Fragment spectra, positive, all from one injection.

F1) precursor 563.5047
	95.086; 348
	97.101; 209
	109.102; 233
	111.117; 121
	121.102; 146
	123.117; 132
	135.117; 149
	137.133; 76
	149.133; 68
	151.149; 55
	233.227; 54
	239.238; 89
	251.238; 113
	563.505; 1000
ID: The ion is C36H67O4+. Class: Glycerolipids. Observed at 1219 s.
Peak formulas, by exact mass: 95.086 C7H11+ | 97.101 C7H13+ | 109.102 C8H13+ | 111.117 C8H15+ | 121.102 C9H13+ | 123.117 C9H15+ | 135.117 C10H15+ | 137.133 C10H17+ | 149.133 C11H17+ | 151.149 C11H19+ | 233.227 C17H29+ | 239.238 C16H31O+ | 251.238 C17H31O+ | 563.505 C36H67O4+ precursor

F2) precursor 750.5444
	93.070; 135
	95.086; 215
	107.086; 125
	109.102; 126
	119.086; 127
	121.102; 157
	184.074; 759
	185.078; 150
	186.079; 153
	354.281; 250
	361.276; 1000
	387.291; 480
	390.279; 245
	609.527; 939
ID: The ion is C43H77NO7P+. Observed at 1219 s.
Peak formulas, by exact mass: 93.070 C7H9+ | 95.086 C7H11+ | 107.086 C8H11+ | 109.102 C8H13+ | 119.086 C9H11+ | 121.102 C9H13+ | 184.074 C5H15NO4P+ | 354.281 C24H36NO+ | 361.276 C23H37O3+ | 387.291 C25H39O3+ | 390.279 C20H41NO4P+ | 609.527 C41H69O3+

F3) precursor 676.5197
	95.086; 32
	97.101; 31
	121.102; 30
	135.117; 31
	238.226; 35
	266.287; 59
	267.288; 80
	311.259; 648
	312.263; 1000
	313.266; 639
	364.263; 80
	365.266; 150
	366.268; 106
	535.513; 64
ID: Unassigned. Observed at 1226 s.

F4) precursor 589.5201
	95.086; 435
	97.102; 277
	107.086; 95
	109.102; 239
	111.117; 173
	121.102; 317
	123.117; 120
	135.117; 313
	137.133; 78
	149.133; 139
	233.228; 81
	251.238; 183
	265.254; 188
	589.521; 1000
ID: Likely formula C38H70O5 ([M+H-H2O]+, ion C38H69O4+). Observed at 1227 s.
Peak formulas, by exact mass: 95.086 C7H11+ | 97.102 C7H13+ | 107.086 C8H11+ | 109.102 C8H13+ | 111.117 C8H15+ | 121.102 C9H13+ | 123.117 C9H15+ | 135.117 C10H15+ | 137.133 C10H17+ | 149.133 C11H17+ | 233.228 C17H29+ | 251.238 C17H31O+ | 265.254 C18H33O+ | 589.521 C38H69O4+ precursor

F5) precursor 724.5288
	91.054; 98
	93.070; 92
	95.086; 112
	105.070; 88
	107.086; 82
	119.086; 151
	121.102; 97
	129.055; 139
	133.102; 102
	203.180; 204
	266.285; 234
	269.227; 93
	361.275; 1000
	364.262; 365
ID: The ion is C41H75NO7P+. Class: Glycerophospholipids. Observed at 1228 s.
Peak formulas, by exact mass: 91.054 C7H7+ | 93.070 C7H9+ | 95.086 C7H11+ | 105.070 C8H9+ | 107.086 C8H11+ | 119.086 C9H11+ | 121.102 C9H13+ | 129.055 C6H9O3+ | 133.102 C10H13+ | 203.180 C15H23+ | 266.285 C18H36N+ | 269.227 C20H29+ | 361.275 C23H37O3+ | 364.262 C18H39NO4P+

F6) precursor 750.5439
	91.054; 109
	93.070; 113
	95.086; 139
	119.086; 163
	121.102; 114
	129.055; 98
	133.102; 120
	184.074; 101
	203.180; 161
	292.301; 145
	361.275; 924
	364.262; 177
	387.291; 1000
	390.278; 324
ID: The ion is C43H77NO7P+. Class: Glycerophospholipids. Observed at 1235 s.
Peak formulas, by exact mass: 91.054 C7H7+ | 93.070 C7H9+ | 95.086 C7H11+ | 119.086 C9H11+ | 121.102 C9H13+ | 129.055 C6H9O3+ | 133.102 C10H13+ | 184.074 C5H15NO4P+ | 203.180 C15H23+ | 292.301 C20H38N+ | 361.275 C23H37O3+ | 364.262 C18H39NO4P+ | 387.291 C25H39O3+ | 390.278 C20H41NO4P+

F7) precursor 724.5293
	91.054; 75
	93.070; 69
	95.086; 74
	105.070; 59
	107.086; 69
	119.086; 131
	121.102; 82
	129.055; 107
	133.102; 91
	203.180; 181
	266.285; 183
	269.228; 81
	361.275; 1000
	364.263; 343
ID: The ion is C41H75NO7P+. Class: Glycerophospholipids. Observed at 1236 s.
Peak formulas, by exact mass: 91.054 C7H7+ | 93.070 C7H9+ | 95.086 C7H11+ | 105.070 C8H9+ | 107.086 C8H11+ | 119.086 C9H11+ | 121.102 C9H13+ | 129.055 C6H9O3+ | 133.102 C10H13+ | 203.180 C15H23+ | 266.285 C18H36N+ | 269.228 C20H29+ | 361.275 C23H37O3+ | 364.263 C18H39NO4P+

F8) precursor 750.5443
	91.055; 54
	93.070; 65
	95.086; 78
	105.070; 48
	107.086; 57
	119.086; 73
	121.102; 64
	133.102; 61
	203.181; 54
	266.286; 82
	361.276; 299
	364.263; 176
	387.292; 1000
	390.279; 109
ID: The ion is C43H77NO7P+. Class: Glycerophospholipids. Observed at 1243 s.
Peak formulas, by exact mass: 91.055 C7H7+ | 93.070 C7H9+ | 95.086 C7H11+ | 105.070 C8H9+ | 107.086 C8H11+ | 119.086 C9H11+ | 121.102 C9H13+ | 133.102 C10H13+ | 203.181 C15H23+ | 266.286 C18H36N+ | 361.276 C23H37O3+ | 364.263 C18H39NO4P+ | 387.292 C25H39O3+ | 390.279 C20H41NO4P+

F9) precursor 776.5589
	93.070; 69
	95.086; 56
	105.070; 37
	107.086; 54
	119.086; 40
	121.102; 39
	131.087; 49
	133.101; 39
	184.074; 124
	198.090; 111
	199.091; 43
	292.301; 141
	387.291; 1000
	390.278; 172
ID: The ion is C45H79NO7P+. Class: Glycerophospholipids. Observed at 1244 s.
Peak formulas, by exact mass: 93.070 C7H9+ | 95.086 C7H11+ | 107.086 C8H11+ | 131.087 C10H11+ | 184.074 C5H15NO4P+ | 198.090 C6H17NO4P+ | 292.301 C20H38N+ | 387.291 C25H39O3+ | 390.278 C20H41NO4P+

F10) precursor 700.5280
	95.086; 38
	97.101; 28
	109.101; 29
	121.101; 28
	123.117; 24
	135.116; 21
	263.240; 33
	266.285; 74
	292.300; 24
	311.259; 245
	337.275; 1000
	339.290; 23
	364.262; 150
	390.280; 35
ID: PE O-34:3, C39H74NO7P, [M+H]+ (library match). Observed at 1252 s.
Peak formulas, by exact mass: 95.086 C7H11+ | 97.101 C7H13+ | 109.101 C8H13+ | 121.101 C9H13+ | 123.117 C9H15+ | 266.285 C18H36N+ | 311.259 C19H35O3+ | 337.275 C21H37O3+ | 339.290 C21H39O3+ | 364.262 C18H39NO4P+

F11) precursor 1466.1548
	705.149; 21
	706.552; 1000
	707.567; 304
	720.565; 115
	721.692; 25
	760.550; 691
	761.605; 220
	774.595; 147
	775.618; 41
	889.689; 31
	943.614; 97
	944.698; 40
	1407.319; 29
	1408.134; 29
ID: Not annotated. Observed at 1255 s.

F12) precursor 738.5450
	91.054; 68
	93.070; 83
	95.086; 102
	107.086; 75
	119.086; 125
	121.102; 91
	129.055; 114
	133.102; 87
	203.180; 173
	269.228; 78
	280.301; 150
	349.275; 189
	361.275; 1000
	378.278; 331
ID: The ion is C42H77NO7P+. Class: Glycerophospholipids. Observed at 1267 s.
Peak formulas, by exact mass: 91.054 C7H7+ | 93.070 C7H9+ | 95.086 C7H11+ | 107.086 C8H11+ | 119.086 C9H11+ | 121.102 C9H13+ | 129.055 C6H9O3+ | 133.102 C10H13+ | 203.180 C15H23+ | 269.228 C20H29+ | 280.301 C19H38N+ | 349.275 C22H37O3+ | 361.275 C23H37O3+ | 378.278 C19H41NO4P+

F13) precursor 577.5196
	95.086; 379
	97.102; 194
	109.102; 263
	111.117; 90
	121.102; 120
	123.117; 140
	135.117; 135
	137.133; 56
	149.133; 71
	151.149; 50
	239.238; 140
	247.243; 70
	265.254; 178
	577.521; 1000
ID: The ion is C37H69O4+. Observed at 1269 s.
Peak formulas, by exact mass: 95.086 C7H11+ | 97.102 C7H13+ | 109.102 C8H13+ | 111.117 C8H15+ | 121.102 C9H13+ | 123.117 C9H15+ | 135.117 C10H15+ | 137.133 C10H17+ | 149.133 C11H17+ | 151.149 C11H19+ | 239.238 C16H31O+ | 247.243 C18H31+ | 265.254 C18H33O+ | 577.521 C37H69O4+ precursor

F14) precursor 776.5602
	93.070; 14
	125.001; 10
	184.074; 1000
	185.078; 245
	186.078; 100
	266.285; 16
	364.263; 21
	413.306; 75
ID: The ion is C45H79NO7P+. Class: Glycerophospholipids. Observed at 1270 s.
Peak formulas, by exact mass: 184.074 C5H15NO4P+

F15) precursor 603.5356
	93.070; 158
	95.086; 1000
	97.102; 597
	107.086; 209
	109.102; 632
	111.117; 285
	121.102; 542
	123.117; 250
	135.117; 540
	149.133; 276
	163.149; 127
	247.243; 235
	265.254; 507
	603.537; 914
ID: The ion is C39H71O4+. Class: Glycerolipids. Observed at 1275 s.
Peak formulas, by exact mass: 93.070 C7H9+ | 95.086 C7H11+ | 97.102 C7H13+ | 107.086 C8H11+ | 109.102 C8H13+ | 111.117 C8H15+ | 121.102 C9H13+ | 123.117 C9H15+ | 135.117 C10H15+ | 149.133 C11H17+ | 163.149 C12H19+ | 247.243 C18H31+ | 265.254 C18H33O+ | 603.537 C39H71O4+ precursor

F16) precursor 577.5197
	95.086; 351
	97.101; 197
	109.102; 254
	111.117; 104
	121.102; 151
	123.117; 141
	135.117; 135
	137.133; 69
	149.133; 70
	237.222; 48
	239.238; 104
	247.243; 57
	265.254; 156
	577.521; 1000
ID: The ion is C37H69O4+. Class: Glycerolipids. Observed at 1277 s.
Peak formulas, by exact mass: 95.086 C7H11+ | 97.101 C7H13+ | 109.102 C8H13+ | 111.117 C8H15+ | 121.102 C9H13+ | 123.117 C9H15+ | 135.117 C10H15+ | 137.133 C10H17+ | 149.133 C11H17+ | 237.222 C16H29O+ | 239.238 C16H31O+ | 247.243 C18H31+ | 265.254 C18H33O+ | 577.521 C37H69O4+ precursor

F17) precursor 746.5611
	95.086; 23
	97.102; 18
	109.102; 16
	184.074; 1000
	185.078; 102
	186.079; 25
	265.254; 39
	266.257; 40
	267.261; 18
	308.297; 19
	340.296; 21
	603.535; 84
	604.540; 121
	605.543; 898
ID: Unassigned. Observed at 1277 s.

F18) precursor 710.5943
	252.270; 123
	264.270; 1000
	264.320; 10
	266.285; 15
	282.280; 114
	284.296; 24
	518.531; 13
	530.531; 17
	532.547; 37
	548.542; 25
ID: Likely formula C42H81NO8 ([M+H-H2O]+, ion C42H80NO7+). Class: Sphingolipids. Observed at 1282 s.
Peak formulas, by exact mass: 252.270 C17H34N+ | 264.270 C18H34N+ | 282.280 C18H36NO+

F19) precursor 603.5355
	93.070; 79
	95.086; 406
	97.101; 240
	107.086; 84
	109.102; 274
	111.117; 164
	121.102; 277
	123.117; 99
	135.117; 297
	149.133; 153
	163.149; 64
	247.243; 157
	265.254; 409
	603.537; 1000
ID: Likely formula C39H72O5 ([M+H-H2O]+, ion C39H71O4+). Class: Glycerolipids. Observed at 1283 s.
Peak formulas, by exact mass: 93.070 C7H9+ | 95.086 C7H11+ | 97.101 C7H13+ | 107.086 C8H11+ | 109.102 C8H13+ | 111.117 C8H15+ | 121.102 C9H13+ | 123.117 C9H15+ | 135.117 C10H15+ | 149.133 C11H17+ | 163.149 C12H19+ | 247.243 C18H31+ | 265.254 C18H33O+ | 603.537 C39H71O4+ precursor

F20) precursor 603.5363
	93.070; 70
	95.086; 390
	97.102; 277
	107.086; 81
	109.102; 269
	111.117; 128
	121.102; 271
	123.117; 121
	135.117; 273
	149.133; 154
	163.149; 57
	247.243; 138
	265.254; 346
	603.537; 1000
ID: The ion is C39H71O4+. Class: Glycerolipids. Observed at 1291 s.
Peak formulas, by exact mass: 93.070 C7H9+ | 95.086 C7H11+ | 97.102 C7H13+ | 107.086 C8H11+ | 109.102 C8H13+ | 111.117 C8H15+ | 121.102 C9H13+ | 123.117 C9H15+ | 135.117 C10H15+ | 149.133 C11H17+ | 163.149 C12H19+ | 247.243 C18H31+ | 265.254 C18H33O+ | 603.537 C39H71O4+ precursor

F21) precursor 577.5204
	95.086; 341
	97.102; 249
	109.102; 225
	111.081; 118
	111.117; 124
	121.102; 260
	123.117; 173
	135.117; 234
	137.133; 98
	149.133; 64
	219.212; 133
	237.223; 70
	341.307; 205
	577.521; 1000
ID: The ion is C37H69O4+. Class: Glycerolipids. Observed at 1293 s.
Peak formulas, by exact mass: 95.086 C7H11+ | 97.102 C7H13+ | 109.102 C8H13+ | 111.081 C7H11O+ | 111.117 C8H15+ | 121.102 C9H13+ | 123.117 C9H15+ | 135.117 C10H15+ | 137.133 C10H17+ | 149.133 C11H17+ | 219.212 C16H27+ | 237.223 C16H29O+ | 341.307 C21H41O3+ | 577.521 C37H69O4+ precursor

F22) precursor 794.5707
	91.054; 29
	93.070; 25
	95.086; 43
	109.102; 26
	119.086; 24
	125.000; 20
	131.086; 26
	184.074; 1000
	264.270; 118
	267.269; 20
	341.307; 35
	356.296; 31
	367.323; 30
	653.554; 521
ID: The ion is C45H81NO8P+. Class: Glycerophospholipids. Observed at 1294 s.
Peak formulas, by exact mass: 95.086 C7H11+ | 184.074 C5H15NO4P+ | 264.270 C18H34N+ | 653.554 C43H73O4+

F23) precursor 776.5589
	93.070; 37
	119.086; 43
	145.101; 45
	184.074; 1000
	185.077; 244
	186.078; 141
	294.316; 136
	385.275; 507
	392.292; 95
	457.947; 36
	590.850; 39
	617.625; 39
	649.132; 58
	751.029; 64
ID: The ion is C45H79NO7P+. Observed at 1313 s.
Peak formulas, by exact mass: 119.086 C9H11+ | 145.101 C11H13+ | 184.074 C5H15NO4P+ | 294.316 C20H40N+ | 385.275 C25H37O3+

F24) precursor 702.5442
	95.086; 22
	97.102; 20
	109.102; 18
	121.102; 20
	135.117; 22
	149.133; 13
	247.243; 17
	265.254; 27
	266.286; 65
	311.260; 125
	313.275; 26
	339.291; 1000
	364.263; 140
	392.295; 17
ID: The ion is C39H77NO7P+. Class: Glycerophospholipids. Observed at 1327 s.
Peak formulas, by exact mass: 266.286 C18H36N+ | 311.260 C19H35O3+ | 339.291 C21H39O3+ | 364.263 C18H39NO4P+

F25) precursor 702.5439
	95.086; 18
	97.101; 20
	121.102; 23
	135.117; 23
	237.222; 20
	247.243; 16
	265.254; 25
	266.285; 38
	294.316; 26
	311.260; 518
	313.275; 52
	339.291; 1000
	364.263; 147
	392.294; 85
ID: Likely formula C39H76NO7P ([M+H]+, ion C39H77NO7P+). Class: Glycerophospholipids. Observed at 1336 s.
Peak formulas, by exact mass: 311.260 C19H35O3+ | 313.275 C19H37O3+ | 339.291 C21H39O3+ | 364.263 C18H39NO4P+ | 392.294 C20H43NO4P+

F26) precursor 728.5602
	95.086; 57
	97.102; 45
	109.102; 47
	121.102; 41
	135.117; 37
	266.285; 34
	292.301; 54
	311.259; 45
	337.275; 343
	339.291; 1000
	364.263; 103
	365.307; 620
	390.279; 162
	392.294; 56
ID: Likely formula C41H78NO7P ([M+H]+, ion C41H79NO7P+). Class: Glycerophospholipids. Observed at 1339 s.
Peak formulas, by exact mass: 95.086 C7H11+ | 97.102 C7H13+ | 109.102 C8H13+ | 121.102 C9H13+ | 292.301 C20H38N+ | 311.259 C19H35O3+ | 337.275 C21H37O3+ | 339.291 C21H39O3+ | 364.263 C18H39NO4P+ | 365.307 C23H41O3+ | 390.279 C20H41NO4P+ | 392.294 C20H43NO4P+

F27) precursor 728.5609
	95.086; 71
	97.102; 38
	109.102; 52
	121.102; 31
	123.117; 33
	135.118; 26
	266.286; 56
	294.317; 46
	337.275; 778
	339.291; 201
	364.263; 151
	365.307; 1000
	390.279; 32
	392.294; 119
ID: Likely formula C41H78NO7P ([M+H]+, ion C41H79NO7P+). Observed at 1347 s.
Peak formulas, by exact mass: 95.086 C7H11+ | 109.102 C8H13+ | 266.286 C18H36N+ | 294.317 C20H40N+ | 337.275 C21H37O3+ | 339.291 C21H39O3+ | 364.263 C18H39NO4P+ | 365.307 C23H41O3+ | 392.294 C20H43NO4P+

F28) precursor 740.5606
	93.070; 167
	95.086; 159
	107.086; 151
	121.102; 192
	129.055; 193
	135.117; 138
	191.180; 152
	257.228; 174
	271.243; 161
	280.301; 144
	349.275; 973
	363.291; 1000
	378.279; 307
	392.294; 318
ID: The ion is C42H79NO7P+. Class: Glycerophospholipids. Observed at 1348 s.
Peak formulas, by exact mass: 93.070 C7H9+ | 95.086 C7H11+ | 107.086 C8H11+ | 121.102 C9H13+ | 129.055 C6H9O3+ | 135.117 C10H15+ | 191.180 C14H23+ | 257.228 C19H29+ | 271.243 C20H31+ | 280.301 C19H38N+ | 349.275 C22H37O3+ | 363.291 C23H39O3+ | 378.279 C19H41NO4P+ | 392.294 C20H43NO4P+

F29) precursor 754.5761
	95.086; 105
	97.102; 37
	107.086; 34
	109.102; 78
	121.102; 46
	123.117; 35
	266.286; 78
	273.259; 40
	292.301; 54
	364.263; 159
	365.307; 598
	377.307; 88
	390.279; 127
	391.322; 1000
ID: The ion is C43H81NO7P+. Class: Glycerophospholipids. Observed at 1352 s.
Peak formulas, by exact mass: 95.086 C7H11+ | 109.102 C8H13+ | 121.102 C9H13+ | 266.286 C18H36N+ | 292.301 C20H38N+ | 364.263 C18H39NO4P+ | 365.307 C23H41O3+ | 377.307 C24H41O3+ | 390.279 C20H41NO4P+ | 391.322 C25H43O3+

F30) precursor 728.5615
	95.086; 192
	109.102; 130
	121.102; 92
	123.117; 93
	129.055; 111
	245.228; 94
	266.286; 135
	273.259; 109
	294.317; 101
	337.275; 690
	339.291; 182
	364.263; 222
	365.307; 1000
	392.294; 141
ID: Likely formula C41H78NO7P ([M+H]+, ion C41H79NO7P+). Class: Glycerophospholipids. Observed at 1356 s.
Peak formulas, by exact mass: 95.086 C7H11+ | 109.102 C8H13+ | 121.102 C9H13+ | 123.117 C9H15+ | 129.055 C6H9O3+ | 245.228 C18H29+ | 266.286 C18H36N+ | 273.259 C20H33+ | 294.317 C20H40N+ | 337.275 C21H37O3+ | 339.291 C21H39O3+ | 364.263 C18H39NO4P+ | 365.307 C23H41O3+ | 392.294 C20H43NO4P+

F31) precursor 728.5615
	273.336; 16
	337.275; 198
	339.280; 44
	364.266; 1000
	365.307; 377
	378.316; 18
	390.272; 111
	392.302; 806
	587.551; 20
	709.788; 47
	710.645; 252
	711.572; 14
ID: The ion is C41H79NO7P+. Class: Glycerophospholipids. Observed at 1356 s.
Peak formulas, by exact mass: 337.275 C21H37O3+ | 364.266 C25H34NO+ | 365.307 C23H41O3+

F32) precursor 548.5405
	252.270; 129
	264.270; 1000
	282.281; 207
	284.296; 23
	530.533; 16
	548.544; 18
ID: Lipid: Cer 18:1;O2/18:0 (C36H71NO3, [M+H-H2O]+). Observed at 1359 s.
Peak formulas, by exact mass: 252.270 C17H34N+ | 264.270 C18H34N+ | 282.281 C18H36NO+ | 548.544 C36H70NO2+ precursor

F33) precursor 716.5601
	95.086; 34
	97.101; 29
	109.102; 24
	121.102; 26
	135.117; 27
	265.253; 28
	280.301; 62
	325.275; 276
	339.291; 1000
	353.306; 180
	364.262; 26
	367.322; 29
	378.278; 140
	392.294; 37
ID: Likely formula C40H78NO7P ([M+H]+, ion C40H79NO7P+). Class: Glycerophospholipids. Observed at 1361 s.
Peak formulas, by exact mass: 280.301 C19H38N+ | 325.275 C20H37O3+ | 339.291 C21H39O3+ | 353.306 C22H41O3+ | 378.278 C19H41NO4P+

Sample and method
Source: Homo sapiens
Instrument: LTQ Orbitrap Velos
Preparation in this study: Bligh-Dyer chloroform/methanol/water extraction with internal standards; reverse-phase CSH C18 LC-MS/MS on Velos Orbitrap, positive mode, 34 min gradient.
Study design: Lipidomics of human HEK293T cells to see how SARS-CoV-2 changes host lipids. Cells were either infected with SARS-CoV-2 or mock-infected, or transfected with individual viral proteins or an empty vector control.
Material: cells
Time: 24 h
Treatment: mock infection
Strain: HEK293T-ACE2
Project: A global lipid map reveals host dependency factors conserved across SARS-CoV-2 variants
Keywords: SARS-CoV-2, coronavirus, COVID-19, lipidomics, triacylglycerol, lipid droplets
